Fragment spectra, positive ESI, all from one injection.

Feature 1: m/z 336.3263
336.3271:286[C22H42NO+ precursor] 319.3001:569[C22H39O+ loss of NH3] 301.2893:319[C22H37+ loss of H2O + NH3] 123.1168:309[C9H15+] 121.1012:249 109.1012:635[C8H13+] 97.1013:569[C7H13+] 95.0856:989[C7H11+] 83.0855:663[C6H11+] 81.0699:999[C6H9+] 69.0700:799[C5H9+] 67.0543:530[C5H7+] 57.0702:320[C4H9+] 55.0545:500[C4H7+]
Result: The ion is C22H42NO+. Estimated probability 0.99. tR 9.4 min.

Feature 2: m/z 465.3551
465.3551:999[C26H50NaO5+ precursor] 135.1172:54[C10H15+] 123.1165:62[C9H15+] 121.1009:63 109.1012:115[C8H13+] 97.1013:75[C7H13+] 95.0856:175[C7H11+] 93.0700:57[C7H9+] 83.0855:112[C6H11+] 81.0699:165[C6H9+] 69.0700:104[C5H9+] 67.0543:104[C5H7+] 57.0701:93[C4H9+] 55.0546:65[C4H7+]
Result: The ion is C26H50NaO5+. This ion alone may not settle the call. Estimated probability 0.96. tR 9.4 min.

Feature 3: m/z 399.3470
349.3105:513[C23H41O2+ loss of CH6O2] 321.3157:342[C22H41O+ loss of C2H6O3] 135.1167:491[C10H15+] 121.1012:477 109.1012:549[C8H13+] 97.1013:626[C7H13+] 95.0857:999[C7H11+] 83.0855:652[C6H11+] 81.0699:904[C6H9+] 71.0856:420[C5H11+] 69.0699:645[C5H9+] 67.0544:564[C5H7+] 57.0702:461[C4H9+] 55.0545:411[C4H7+]
Result: Ion C24H47O4+, likely [M+H]+ of C24H46O4; structure open. Estimated probability 0.95. tR 9.4 min.
Chance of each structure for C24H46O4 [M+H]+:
- Tetracosanedioic acid, O=C(O)CCCCCCCCCCCCCCCCCCCCCCC(=O)O: 50%
- not listed: 50%

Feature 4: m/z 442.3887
375.3259:999[C25H43O2+ loss of CH9NO2] 347.3311:215[C24H43O+ loss of C2H9NO3] 121.1011:79 109.1011:103[C8H13+] 107.0854:66[C8H11+] 97.1013:70[C7H13+] 95.0856:133[C7H11+] 93.0700:84[C7H9+] 83.0855:79[C6H11+] 81.0699:125[C6H9+] 69.0699:103[C5H9+] 67.0543:76[C5H7+] 57.0702:55[C4H9+] 55.0545:54[C4H7+]
Result: Ion C26H52NO4+, likely [M+NH4]+ of C26H48O4; structure open. Estimated probability 0.97. tR 9.5 min.

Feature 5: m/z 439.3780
403.3564:527 389.3418:569 135.1169:397[C10H15+] 121.1013:604 109.1011:609[C8H13+] 97.1012:550[C7H13+] 95.0856:962[C7H11+] 93.0701:416[C7H9+] 83.0855:637[C6H11+] 81.0699:999[C6H9+] 69.0699:686[C5H9+] 67.0543:621[C5H7+] 57.0701:466[C4H9+] 55.0545:423[C4H7+]
Result: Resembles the [M+H]+ spectrum of MG 24:1 (m/z 441.3938); the precursor differs by -H2. (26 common, 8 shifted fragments) That gives C27H50O4 ([M+H]+). Likely change: two fewer hydrogens (one more ring or double bond). The link is tentative. tR 9.5 min.

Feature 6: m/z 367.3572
367.3575:999[C24H47O2+ precursor] 123.1168:200[C9H15+] 121.1012:144 111.1168:172[C8H15+] 109.1012:365[C8H13+] 97.1013:418[C7H13+] 95.0856:599[C7H11+] 83.0855:515[C6H11+] 81.0699:535[C6H9+] 71.0856:294[C5H11+] 69.0700:674[C5H9+] 67.0543:247[C5H7+] 57.0702:436[C4H9+] 55.0546:370[C4H7+]
Result: Level 3: related to FA 22:1, with +C2H4 (+28.0313 Da). 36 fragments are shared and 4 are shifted. Ion C24H47O2+, neutral C24H46O2. Likely change: C2H4 more (chain two carbons longer, or two methyls). tR 9.5 min.

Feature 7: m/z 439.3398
439.3391:999[C24H48NaO5+ precursor] 403.3566:72 389.3416:130 135.1167:78[C10H15+] 121.1011:89 109.1012:111[C8H13+] 97.1013:96[C7H13+] 95.0856:188[C7H11+] 83.0855:115[C6H11+] 81.0699:161[C6H9+] 69.0700:135[C5H9+] 67.0543:107[C5H7+] 57.0701:78[C4H9+] 55.0546:73[C4H7+]
Result: The ion is C24H48NaO5+. This ion alone may not settle the call. Estimated probability 0.90. tR 9.5 min.

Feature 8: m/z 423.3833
405.3728:999[C27H49O2+ loss of H2O] 123.1168:202[C9H15+] 121.1012:184 109.1011:412[C8H13+] 107.0857:178[C8H11+] 97.1013:276[C7H13+] 95.0856:569[C7H11+] 93.0699:174[C7H9+] 83.0855:334[C6H11+] 81.0699:537[C6H9+] 69.0700:336[C5H9+] 67.0543:276[C5H7+] 57.0702:284[C4H9+] 55.0545:218[C4H7+]
Result: The ion is C27H51O3+. Estimated probability 0.98. tR 9.5 min.

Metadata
Source given for the study: community of bacterial strains
Acquired on: Q Exactive Plus
Preparation in this study: Strains grown in marine broth 14 days at 25 C, ethyl acetate extraction, C18 SPE cleanup, Hypersil GOLD C18 column, Q Exactive Plus, positive mode data-dependent MS/MS.
Setting: sponge inner cup
Material: bacterial culture ethyl acetate extract
Method: Q Exactive Plus, C18, positive mode
Medium: marine broth
Extract: ethyl acetate
Title: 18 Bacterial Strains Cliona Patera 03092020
Keywords: bacteria, marine, cliona patera
